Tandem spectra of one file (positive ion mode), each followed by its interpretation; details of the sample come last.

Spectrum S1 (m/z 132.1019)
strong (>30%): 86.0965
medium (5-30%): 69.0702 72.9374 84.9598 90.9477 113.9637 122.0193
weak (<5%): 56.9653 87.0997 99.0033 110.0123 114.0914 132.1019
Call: Ion C6H14NO2+, likely [M+H]+ of C6H13NO2; structure open. Confidence 0.98. Elutes at 7.3 min.
Possible structures for C6H13NO2 [M+H]+ (probability): 0.14 Leucine, CC(C)CC(N)C(=O)O | 0.12 Isoleucine, CCC(C)C(N)C(=O)O | 0.05 Norleucine, CCCCC(N)C(=O)O | 0.69 something else
Peaks: 69.0702: C5H9+ (CH5NO2 lost) | 86.0965: C5H12N+ (CH2O2 lost) | 132.1019: C6H14NO2+ (precursor)

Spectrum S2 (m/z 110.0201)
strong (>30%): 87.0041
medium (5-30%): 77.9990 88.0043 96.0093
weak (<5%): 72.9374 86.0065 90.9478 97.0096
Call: Unknown. Elutes at 5.8 min.

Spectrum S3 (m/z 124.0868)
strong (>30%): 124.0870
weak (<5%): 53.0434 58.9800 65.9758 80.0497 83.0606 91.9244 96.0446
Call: The ion is C6H10N3+. Confidence 0.98. Elutes at 4.3 min.
Peaks: 80.0497: C5H6N+ (CH4N2 lost) | 83.0606: C4H7N2+ (C2H3N lost) | 124.0870: C6H10N3+ (precursor)

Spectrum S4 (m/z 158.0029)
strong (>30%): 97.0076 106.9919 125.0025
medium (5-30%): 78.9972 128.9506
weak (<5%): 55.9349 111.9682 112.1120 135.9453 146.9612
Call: Not annotated. Elutes at 7.2 min.

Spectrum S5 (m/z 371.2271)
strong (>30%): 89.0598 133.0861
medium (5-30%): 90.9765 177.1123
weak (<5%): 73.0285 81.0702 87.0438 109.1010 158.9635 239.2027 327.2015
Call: C16H34O9, seen as [M+H]+; assigned to Octaethylene glycol, OCCOCCOCCOCCOCCOCCOCCOCCO. Confidence 0.91. Elutes at 6.0 min.
Possible structures for C16H34O9 [M+H]+ (probability): 0.91 Octaethylene glycol, OCCOCCOCCOCCOCCOCCOCCOCCO | 0.09 something else
Peaks: 89.0598: C4H9O2+ (piece *CCOCCO) | 133.0861: C6H13O3+ (piece *CCOCCOCCO) | 177.1123: C8H17O4+ (piece *CCOCCOCCOCCO) | 327.2015: C14H31O8+ (C2H4O lost)

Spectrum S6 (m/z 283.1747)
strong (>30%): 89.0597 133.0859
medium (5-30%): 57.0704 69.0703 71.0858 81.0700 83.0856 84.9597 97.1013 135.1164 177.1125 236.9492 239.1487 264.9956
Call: [M+H]+ of C12H26O7: Hexaethylene glycol, OCCOCCOCCOCCOCCOCCO, or an isomer much like it. Confidence 0.90. Elutes at 7.0 min.
Possible structures for C12H26O7 [M+H]+ (probability): 0.46 Hexaethylene glycol, OCCOCCOCCOCCOCCOCCO | 0.54 something else
Peaks: 57.0704: C4H9+ | 69.0703: C5H9+ | 71.0858: C5H11+ | 81.0700: C6H9+ | 83.0856: C6H11+ | 89.0597: C4H9O2+ | 97.1013: C7H13+ | 133.0859: C6H13O3+ | 135.1164: C10H15+ | 177.1125: C8H17O4+ | 239.1487: C10H23O6+ (C2H4O lost)

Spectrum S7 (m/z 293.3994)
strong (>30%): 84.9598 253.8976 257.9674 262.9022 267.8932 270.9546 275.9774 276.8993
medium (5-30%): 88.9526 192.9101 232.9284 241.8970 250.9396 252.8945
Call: No confident match or formula. Elutes at 6.5 min.

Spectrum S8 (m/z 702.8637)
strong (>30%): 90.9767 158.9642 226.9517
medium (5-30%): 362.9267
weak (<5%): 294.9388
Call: Unassigned. Elutes at 5.9 min.

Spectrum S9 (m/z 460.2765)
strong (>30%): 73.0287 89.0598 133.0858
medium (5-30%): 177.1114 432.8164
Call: Ion C19H42NO11+, likely [M+NH4]+ of C19H38O11; structure open. Confidence 0.95. Elutes at 6.7 min.
Possible structures for C19H38O11 [M+NH4]+ (probability): 0.21 O=COCCOCCOCCOCCOCCOCCOCCOCCOCCO (in silico) | 0.79 something else
Peaks: 73.0287: C3H5O2+ | 89.0598: C4H9O2+ | 133.0858: C6H13O3+ | 177.1114: C8H17O4+

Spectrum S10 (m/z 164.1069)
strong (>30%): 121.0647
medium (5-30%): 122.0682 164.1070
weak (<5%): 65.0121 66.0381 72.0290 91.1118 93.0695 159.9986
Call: The ion is C10H14NO+. Confidence 1.00. Elutes at 4.2 min.
Peaks: 121.0647: C8H9O+ (C2H5N lost) | 164.1070: C10H14NO+ (precursor)

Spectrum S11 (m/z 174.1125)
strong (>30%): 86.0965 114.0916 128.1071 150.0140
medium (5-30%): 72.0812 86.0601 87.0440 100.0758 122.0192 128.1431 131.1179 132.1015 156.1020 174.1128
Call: Ion C8H16NO3+, likely [M+H]+ of C8H15NO3; structure open. Confidence 0.97. Elutes at 6.1 min.
Peaks: 72.0812: C4H10N+ | 86.0601: C4H8NO+ (C4H8O2 lost) | 86.0965: C5H12N+ (C3H4O3 lost) | 87.0440: C4H7O2+ (C4H9NO lost) | 100.0758: C5H10NO+ (C3H6O2 lost) | 114.0916: C6H12NO+ (C2H4O2 lost) | 128.1071: C7H14NO+ (CH2O2 lost) | 132.1015: C6H14NO2+ (C2H2O lost) | 156.1020: C8H14NO2+ (H2O lost) | 174.1128: C8H16NO3+ (precursor)

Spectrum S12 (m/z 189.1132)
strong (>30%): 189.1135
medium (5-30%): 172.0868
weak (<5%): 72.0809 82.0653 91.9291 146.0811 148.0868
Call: The ion is C10H13N4+. Confidence 0.94. Elutes at 5.9 min.
Peaks: 72.0809: C4H10N+ | 82.0653: C5H8N+ | 148.0868: C8H10N3+ (C2H3N lost) | 172.0868: C10H10N3+ (NH3 lost) | 189.1135: C10H13N4+ (precursor)

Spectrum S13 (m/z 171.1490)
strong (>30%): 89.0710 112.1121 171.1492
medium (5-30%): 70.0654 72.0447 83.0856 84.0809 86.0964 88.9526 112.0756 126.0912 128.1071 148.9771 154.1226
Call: Ion C9H19N2O+, likely [M+H]+ of C9H18N2O; structure open. Confidence 0.84. Elutes at 6.1 min.
Possible structures for C9H18N2O [M+H]+ (probability): 0.15 3-(cyclohexylamino)propanamide, NC(=O)CCNC1CCCCC1 | 0.85 something else
Peaks: 70.0654: C4H8N+ | 72.0447: C3H6NO+ (C6H13N lost) | 83.0856: C6H11+ (C3H8N2O lost) | 84.0809: C5H10N+ (C4H9NO lost) | 86.0964: C5H12N+ (C4H7NO lost) | 89.0710: C3H9N2O+ (C6H10 lost) | 112.0756: C6H10NO+ (C3H9N lost) | 112.1121: C7H14N+ (C2H5NO lost) | 126.0912: C7H12NO+ (C2H7N lost) | 128.1071: C7H14NO+ (C2H5N lost) | 154.1226: C9H16NO+ (NH3 lost) | 171.1492: C9H19N2O+ (precursor)

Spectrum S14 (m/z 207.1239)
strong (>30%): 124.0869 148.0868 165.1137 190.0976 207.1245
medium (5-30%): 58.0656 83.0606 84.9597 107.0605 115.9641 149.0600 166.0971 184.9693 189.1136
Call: The ion is C10H15N4O+. Confidence 1.00. Elutes at 5.9 min.
Peaks: 58.0656: C3H8N+ | 83.0606: C4H7N2+ | 107.0605: C6H7N2+ | 124.0869: C6H10N3+ (C4H5NO lost) | 148.0868: C8H10N3+ (C2H5NO lost) | 165.1137: C8H13N4+ (C2H2O lost) | 166.0971: C8H12N3O+ (C2H3N lost) | 189.1136: C10H13N4+ (H2O lost) | 190.0976: C10H12N3O+ (NH3 lost) | 207.1245: C10H15N4O+ (precursor)

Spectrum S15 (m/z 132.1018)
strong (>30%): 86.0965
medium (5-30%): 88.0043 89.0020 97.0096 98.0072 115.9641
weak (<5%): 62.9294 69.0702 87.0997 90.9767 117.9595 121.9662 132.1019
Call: Ion C6H14NO2+, likely [M+H]+ of C6H13NO2; structure open. Confidence 1.00. Elutes at 6.1 min.
Possible structures for C6H13NO2 [M+H]+ (probability): 0.12 Leucine, CC(C)CC(N)C(=O)O | 0.06 Isoleucine, CCC(C)C(N)C(=O)O | 0.04 Norleucine, CCCCC(N)C(=O)O | 0.78 something else
Peaks: 69.0702: C5H9+ (CH5NO2 lost) | 86.0965: C5H12N+ (CH2O2 lost) | 132.1019: C6H14NO2+ (precursor)

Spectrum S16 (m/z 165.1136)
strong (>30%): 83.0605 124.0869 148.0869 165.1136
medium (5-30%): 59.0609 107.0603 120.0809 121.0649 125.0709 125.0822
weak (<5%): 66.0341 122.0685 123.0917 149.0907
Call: The ion is C8H13N4+. Confidence 1.00. Elutes at 5.9 min.
Peaks: 59.0609: C2H7N2+ | 66.0341: C4H4N+ (C4H9N3 lost) | 83.0605: C4H7N2+ (C4H6N2 lost) | 107.0603: C6H7N2+ (C2H6N2 lost) | 123.0917: C7H11N2+ (CH2N2 lost) | 124.0869: C6H10N3+ (C2H3N lost) | 125.0822: C5H9N4+ (C3H4 lost) | 148.0869: C8H10N3+ (NH3 lost) | 165.1136: C8H13N4+ (precursor)

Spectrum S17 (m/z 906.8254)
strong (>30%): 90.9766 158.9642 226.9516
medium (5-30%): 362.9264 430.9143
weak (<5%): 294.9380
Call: No confident match or formula. Elutes at 6.0 min.

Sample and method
MS platform: Q Exactive
Study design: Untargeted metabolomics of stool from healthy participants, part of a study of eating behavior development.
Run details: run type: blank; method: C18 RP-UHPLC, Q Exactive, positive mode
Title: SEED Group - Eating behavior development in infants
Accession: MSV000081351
